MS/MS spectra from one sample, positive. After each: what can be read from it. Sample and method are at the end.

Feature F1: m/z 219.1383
strong (>30%): 57.0704 [C4H9+] 91.0543 [C7H7+] 105.0701 [C8H9+] 117.0702 [C9H9+] 119.0856 [C9H11+] 131.0857 [C10H11+] 145.1012 [C11H13+] 157.1015 [C12H13+] 159.1172 [C12H15+] 183.1177 [C14H15+] 201.1278 [C14H17O+] 219.1402 [precursor]
medium (5-30%): 79.0545 [C6H7+] 135.1169 [C10H15+] 141.0703 [C11H9+] 173.1323 [C13H17+] 201.1652 203.1435
Assignment: Composition C14H19O2+; not identified further. Eluted at 395 s.

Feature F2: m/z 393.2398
strong (>30%): 155.0106 [C3H8O5P+]
medium (5-30%): 57.0704 [C4H9+] 67.0546 [C5H7+] 69.0702 [C5H9+] 71.0859 [C5H11+] 81.0702 [C6H9+] 83.0858 [C6H11+] 85.1014 [C6H13+] 95.0857 [C7H11+] 97.1015 [C7H13+] 98.9843 [H4O4P+] 109.1014 [C8H13+] 123.1169 [C9H15+] 183.0419 [C5H12O5P+]
Assignment: Composition C19H38O6P+; not identified further. Likely class: Glycerophospholipids. Eluted at 384 s.
Candidates for C19H37O6P [M+H]+, with the chance of each: CPA(16:0/0:0), CCCCCCCCCCCCCCCC(=O)OCC1COP(=O)(O)O1 (0.30); other (0.70)

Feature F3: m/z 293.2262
strong (>30%): 293.2266 [precursor]
medium (5-30%): 169.1017 [C13H13+] 171.1165 [C13H15+] 209.1335 [C16H17+] 211.1488 [C16H19+] 223.1489 [C17H19+]
weak (<5%): 81.0702 [C6H9+] 121.1012 [C9H13+] 141.0697 [C11H9+] 159.1171 [C12H15+] 167.0863 [C13H11+] 181.1020 [C14H13+] 183.1171 [C14H15+] 185.1325 [C14H17+] 197.1329 [C15H17+] 237.1631 [C18H21+] 245.7554 251.1791 [C19H23+]
Assignment: Composition C22H29+; not identified further. This ion alone may not settle the call. Eluted at 464 s.

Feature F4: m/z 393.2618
strong (>30%): 155.0105 183.0425 393.2622 [precursor]
medium (5-30%): 57.0705 [C4H9+] 71.0858 [C5H11+] 81.0702 [C6H9+] 85.1014 [C6H13+] 95.0857 [C7H11+] 98.9843 109.1010 [C8H13+]
Assignment: Composition C21H38NaO5+; not identified further. This ion alone may not settle the call. Eluted at 382 s.

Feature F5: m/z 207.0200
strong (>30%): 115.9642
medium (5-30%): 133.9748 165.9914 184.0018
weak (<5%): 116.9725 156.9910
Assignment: No confident match or formula. Eluted at 507 s.

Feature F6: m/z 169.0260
strong (>30%): 112.9999 [CH6O4P+]
medium (5-30%): 57.0341 [C3H5O+] 117.9597 128.9509 146.9615 169.0261 [precursor]
weak (<5%): 118.9676 119.9572
Assignment: C4H10O5P+; most likely C4H9O5P as [M+H]+. No structure assigned. Likely class: Organic phosphoric acids and derivatives. Eluted at 419 s.
Candidates for C4H9O5P [M+H]+, with the chance of each: methyl oxiran-2-ylmethyl hydrogen phosphate, COP(=O)(O)OCC1CO1 (0.13); COP1(=O)OCC(O)CO1 (0.03); other (0.84)

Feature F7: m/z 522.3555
strong (>30%): 104.1070 [C5H14NO+] 184.0734 [C5H15NO4P+]
medium (5-30%): 60.0812 [C3H10N+] 86.0965 [C5H12N+] 124.9999 [C2H6O4P+] 522.3558 [precursor]
Assignment: [M+H]+ of LPC 18:1, C26H52NO7P (rule-based lipid annotation). Double-bond position and branching are not determined. Eluted at 382 s.

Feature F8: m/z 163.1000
strong (>30%): 163.0978 [precursor]
medium (5-30%): 121.0762 [C7H9N2+] 122.0715 [C6H8N3+] 123.0793 [C6H9N3+•] 136.0868 [C7H10N3+]
weak (<5%): 76.9611
Assignment: Composition C8H11N4+; not identified further. Eluted at 663 s.

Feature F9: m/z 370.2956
strong (>30%): 85.0287 [C4H5O2+] 370.2962 [precursor]
medium (5-30%): 60.0814 [C3H10N+]
weak (<5%): 311.2226 [C18H31O4+]
Assignment: [M+H]+ of CAR 14:1, C21H39NO4 (rule-based lipid annotation). The chain is known only by its carbons and double bonds. Eluted at 341 s.

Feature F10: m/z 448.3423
strong (>30%): 85.0286 [C4H5O2+] 155.0105 448.3425 [precursor]
medium (5-30%): 57.0340 [C3H5O+] 57.0704 [C4H9+] 60.0813 [C3H10N+] 67.0546 [C5H7+] 69.0703 [C5H9+] 71.0859 [C5H11+] 81.0701 [C6H9+] 85.1014 [C6H13+] 93.0700 [C7H9+] 95.0856 [C7H11+] 98.9842 109.1012 [C8H13+] 121.1013 [C9H13+] 137.0000 313.2734 [C19H37O3+]
Assignment: Composition C27H46NO4+; not identified further. Likely class: Fatty Acyls. Eluted at 388 s.

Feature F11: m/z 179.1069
strong (>30%): 121.0648 [C8H9O+] 155.9744 161.0961 [C11H13O+] 162.0547 174.9853
medium (5-30%): 56.9654 69.0340 [C4H5O+] 71.0496 [C4H7O+] 91.0544 [C7H7+] 93.0701 [C7H9+] 102.9483 107.0861 [C8H11+] 113.9639 119.0495 [C8H7O+] 119.0850 [C9H11+] 133.1017 [C10H13+] 137.0963 [C9H13O+] 179.1068 [precursor]
Assignment: Composition C11H15O2+; not identified further. Eluted at 212 s.

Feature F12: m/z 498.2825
strong (>30%): 313.2737 [C19H37O3+]
medium (5-30%): 57.0704 [C4H9+] 71.0859 [C5H11+] 81.0701 [C6H9+] 83.0859 [C6H11+] 85.1014 [C6H13+] 88.0394 [C3H6NO2+] 95.0856 [C7H11+] 109.1013 [C8H13+] 314.2766
weak (<5%): 57.0341 [C3H5O+] 257.2476 [C16H33O2+] 344.1990 480.1903
Assignment: Composition C22H45NO9P+; not identified further. Likely class: Glycerophospholipids. Eluted at 360 s.

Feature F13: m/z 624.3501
strong (>30%): 71.0495 [C4H7O+] 99.0439 [C5H7O2+] 439.3411 [C26H47O5+]
medium (5-30%): 57.0704 [C4H9+] 67.0546 [C5H7+] 71.0858 [C5H11+] 81.0702 [C6H9+] 85.1014 [C6H13+] 95.0854 [C7H11+] 95.0910 97.1008 [C7H13+] 109.1013 [C8H13+] 121.8824 155.0104 [C3H8O5P+] 173.0809 [C8H13O4+] 440.0229 440.3463 505.2799 [C28H41O8+]
Assignment: Composition C29H55NO11P+; not identified further. Likely class: Glycerophospholipids. Eluted at 428 s.

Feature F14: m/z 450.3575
strong (>30%): 85.0286 [C4H5O2+] 450.3590 [precursor]
medium (5-30%): 60.0813 [C3H10N+] 67.0547 [C5H7+] 69.0703 [C5H9+] 81.0702 [C6H9+] 95.0857 [C7H11+] 109.1016 [C8H13+] 155.0112
weak (<5%): 57.0706 [C4H9+] 98.9846 123.1168 [C9H15+] 124.0264 166.9685 340.1705
Assignment: Composition C27H48NO4+; not identified further. Likely class: Fatty Acyls. Eluted at 403 s.

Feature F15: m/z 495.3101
strong (>30%): 155.0104 [C3H8O5P+] 341.3058 [C21H41O3+]
medium (5-30%): 57.0704 [C4H9+] 67.0547 [C5H7+] 69.0704 [C5H9+] 71.0858 [C5H11+] 81.0700 [C6H9+] 83.0856 [C6H11+] 85.1012 [C6H13+] 95.0859 [C7H11+] 98.9842 [H4O4P+] 104.1071 109.1013 [C8H13+] 184.0736 [C9H12O4+•] 342.3096 477.2968 [C24H46O7P+]
weak (<5%): 183.0422 [C5H12O5P+] 372.1812
Assignment: Composition C24H48O8P+; not identified further. Likely class: Glycerophospholipids. Eluted at 428 s.

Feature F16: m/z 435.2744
strong (>30%): 193.0136 [C9H5O5+] 305.1385 [C17H21O5+]
medium (5-30%): 57.0704 [C4H9+] 71.0859 [C5H11+] 93.9258 113.1324 [C8H17+] 220.8014
weak (<5%): 52.0512 142.8610 163.9726
Assignment: C25H39O6+; most likely C25H38O6 as [M+H]+. No structure assigned. Likely class: Benzene and substituted derivatives. Eluted at 608 s.
Candidates for C25H38O6 [M+H]+, with the chance of each: 2,5-bis(2-ethylhexoxycarbonyl)benzoic acid, CCCCC(CC)COC(=O)c1ccc(C(=O)OCC(CC)CCCC)c(C(=O)O)c1 (0.10); 2,4-Di-(2-ethylhexyl) trimellitate, CCCCC(CC)COC(=O)c1ccc(C(=O)O)c(C(=O)OCC(CC)CCCC)c1 (0.06); 3,4-bis(2-ethylhexoxycarbonyl)benzoic acid, CCCCC(CC)COC(=O)c1ccc(C(=O)O)cc1C(=O)OCC(CC)CCCC (0.06); 2,5-bis(octoxycarbonyl)benzoic acid, CCCCCCCCOC(=O)c1ccc(C(=O)OCCCCCCCC)c(C(=O)O)c1 (0.04); other (0.74)

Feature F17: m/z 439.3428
strong (>30%): 71.0495 [C4H7O+] 99.0442 [C5H7O2+] 439.3424 [precursor]
medium (5-30%): 57.0704 [C4H9+] 63.9165 71.0858 [C5H11+] 81.0702 [C6H9+] 82.9154 85.1013 [C6H13+] 95.0856 [C7H11+] 105.0656 107.9395 116.0190 200.9451 274.2036
Assignment: Composition C26H47O5+; not identified further. Eluted at 426 s.

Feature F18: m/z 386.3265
strong (>30%): 85.0287 [C4H5O2+] 386.3275 [precursor]
medium (5-30%): 60.0813 [C3H10N+]
Assignment: Composition C22H44NO4+; not identified further. Likely class: Fatty Acyls. Eluted at 382 s.

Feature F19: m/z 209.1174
strong (>30%): 107.0856 [C8H11+] 119.0492 [C8H7O+] 149.0958 [C10H13O+] 153.0548 [C8H9O3+] 177.0910 [C11H13O2+] 209.1169 [precursor]
medium (5-30%): 91.0543 [C7H7+] 121.1010 [C9H13+] 131.0851 [C10H11+] 135.0801 [C9H11O+] 149.0599 [C9H9O2+] 151.0758 [C9H11O2+] 163.0924 167.1078 [C10H15O2+] 185.9281 186.9651 203.9385
weak (<5%): 89.9138
Assignment: Composition C12H17O3+; not identified further. Eluted at 204 s.

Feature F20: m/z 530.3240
strong (>30%): 389.3050 [C25H41O3+]
medium (5-30%): 67.0547 [C5H7+] 79.0545 [C6H7+] 81.0701 [C6H9+] 91.0544 [C7H7+] 93.0698 [C7H9+] 95.0855 [C7H11+] 104.1069 [C5H14NO+] 105.0700 [C8H9+] 107.0857 [C8H11+] 109.1013 [C8H13+] 119.0857 [C9H11+] 121.1013 [C9H13+] 133.1011 [C10H13+] 184.0738 [C5H15NO4P+] 198.9741 313.2737 [C19H37O3+] 438.2066
Assignment: Composition C27H49NO7P+; not identified further. Likely class: Glycerophospholipids. Eluted at 383 s.

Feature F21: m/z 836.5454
strong (>30%): 57.0704 [C4H9+] 67.0547 [C5H7+] 71.0859 [C5H11+] 79.0545 [C6H7+] 81.0701 [C6H9+] 91.0543 [C7H7+] 95.0854 [C7H11+] 105.0700 [C8H9+] 109.1013 [C8H13+] 184.0736 651.5331
medium (5-30%): 69.0701 [C5H9+] 85.1013 [C6H13+] 86.0965 93.0700 [C7H9+] 119.0858 [C9H11+] 131.0851 [C10H11+] 341.3044 [C21H41O3+]
Assignment: phosphatidylserine; PS 40:6; C46H78NO10P; [M+H]+. Only the total of carbons and double bonds is known. Eluted at 534 s.

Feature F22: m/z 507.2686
strong (>30%): 176.9926 [C3H7NaO5P+] 195.0031 [C3H9NaO6P+] 313.2736 [C19H37O3+] 507.2699 [precursor]
medium (5-30%): 57.0704 [C4H9+] 71.0859 [C5H11+] 81.0701 [C6H9+] 85.1015 [C6H13+] 88.0395 95.0856 [C7H11+] 269.0401 [C6H15NaO8P+] 314.2762 415.2225 [C19H37NaO6P+] 489.2590 [C22H43NaO8P+]
weak (<5%): 83.0859 [C6H11+] 115.0368 [C3H8NaO3+]
Assignment: Lipid LPG 16:0 (C22H45O9P, [M+Na]+); chains and positions are not fixed. Eluted at 383 s.

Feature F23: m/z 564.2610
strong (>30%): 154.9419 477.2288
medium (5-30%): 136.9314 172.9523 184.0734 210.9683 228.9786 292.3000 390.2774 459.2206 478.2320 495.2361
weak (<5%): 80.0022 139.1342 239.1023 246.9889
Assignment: Unknown. Eluted at 398 s.

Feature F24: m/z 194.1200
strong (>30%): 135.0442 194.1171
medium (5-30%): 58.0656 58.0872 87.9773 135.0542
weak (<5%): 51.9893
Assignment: Unassigned. Eluted at 663 s.

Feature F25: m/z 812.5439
strong (>30%): 184.0736 [C5H15NO4P+]
medium (5-30%): 86.0967 [C5H12N+] 125.0000 [C2H6O4P+] 146.9822 185.0772
Assignment: Composition C44H79NO10P+; not identified further. Likely class: Glycerophospholipids. Eluted at 491 s.

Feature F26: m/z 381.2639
strong (>30%): 83.0858 [C6H11+] 111.0806 [C7H11O+] 175.0972 [C8H15O4+]
medium (5-30%): 55.0548 [C4H7+] 69.0704 [C5H9+] 71.0859 [C5H11+] 91.0546 [C7H7+] 93.0700 [C7H9+] 95.0494 [C6H7O+] 95.0858 [C7H11+] 99.0806 [C6H11O+] 119.0860 [C9H11+] 131.0853 [C10H11+] 149.0964 [C10H13O+] 157.0863 [C8H13O3+] 195.1182 209.1171 [C12H17O3+] 345.2423 [C22H33O3+]
Assignment: Composition C22H37O5+; not identified further. Eluted at 260 s.

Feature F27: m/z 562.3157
strong (>30%): 76.0218 [C2H6NS+] 162.0221 [C5H8NO3S+] 179.0489 415.2639 [C21H39N2O4S+]
medium (5-30%): 116.0164 [C4H6NOS+] 144.0120 [C5H6NO2S+] 312.2334 330.2451
weak (<5%): 141.8893 319.1551 397.0710 397.3656
Assignment: [M+H]+ of C26H47N3O8S: 3-hydroxyhexadecanoyl glutathione, CCCCCCCCCCCCCC(O)CC(=O)NC(CCC(=O)NC(CS)C(=O)NCC(=O)O)C(=O)O, or an isomer much like it. Likely class: Carboxylic acids and derivatives. Eluted at 354 s.

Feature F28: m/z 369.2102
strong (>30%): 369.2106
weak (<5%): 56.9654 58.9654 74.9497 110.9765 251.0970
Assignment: Not annotated. Eluted at 477 s.

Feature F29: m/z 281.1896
strong (>30%): 281.1902 [precursor]
medium (5-30%): 155.0861 [C12H11+] 169.1012 [C13H13+] 183.0806 [C13H11O+] 183.1167 [C14H15+] 193.1015 [C15H13+] 197.0953 199.1485 [C15H19+] 207.1173 [C16H15+] 211.1124 [C15H15O+] 225.1280 [C16H17O+] 239.1433 [C17H19O+] 239.1798 [C18H23+] 253.1957 [C19H25+] 263.1799 [C20H23+]
weak (<5%): 129.0697 [C10H9+] 179.0856 [C14H11+] 197.1324 [C15H17+]
Assignment: Composition C20H25O+; not identified further. Eluted at 270 s.

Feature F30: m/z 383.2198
strong (>30%): 383.2192 [precursor]
medium (5-30%): 365.2093 [C22H30NaO3+]
weak (<5%): 71.9080 138.0473 [C11H6+•] 257.1145 [C14H18NaO3+]
Assignment: Composition C22H32NaO4+; not identified further. Eluted at 339 s.

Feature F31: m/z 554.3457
strong (>30%): 88.0394 [C3H6NO2+] 106.0500 [C3H8NO3+] 155.0105 [C3H8O5P+] 369.3366 [C23H45O3+]
medium (5-30%): 57.0340 [C3H5O+] 57.0704 [C4H9+] 60.0450 [C2H6NO+] 71.0858 [C5H11+] 90.9069 98.9844 [H4O4P+] 370.3407 535.9882 550.0650
Assignment: Lipid LPS 20:0 (C26H52NO9P, [M+H]+); chains and positions are not fixed. Eluted at 449 s.

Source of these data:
Organism or sample type: Mus musculus
MS platform: Q Exactive
Preparation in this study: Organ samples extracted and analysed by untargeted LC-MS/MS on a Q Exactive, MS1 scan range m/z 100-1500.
Sample: material: lung; sex: female
Study: ABX 3D Mouse Plates 22-28
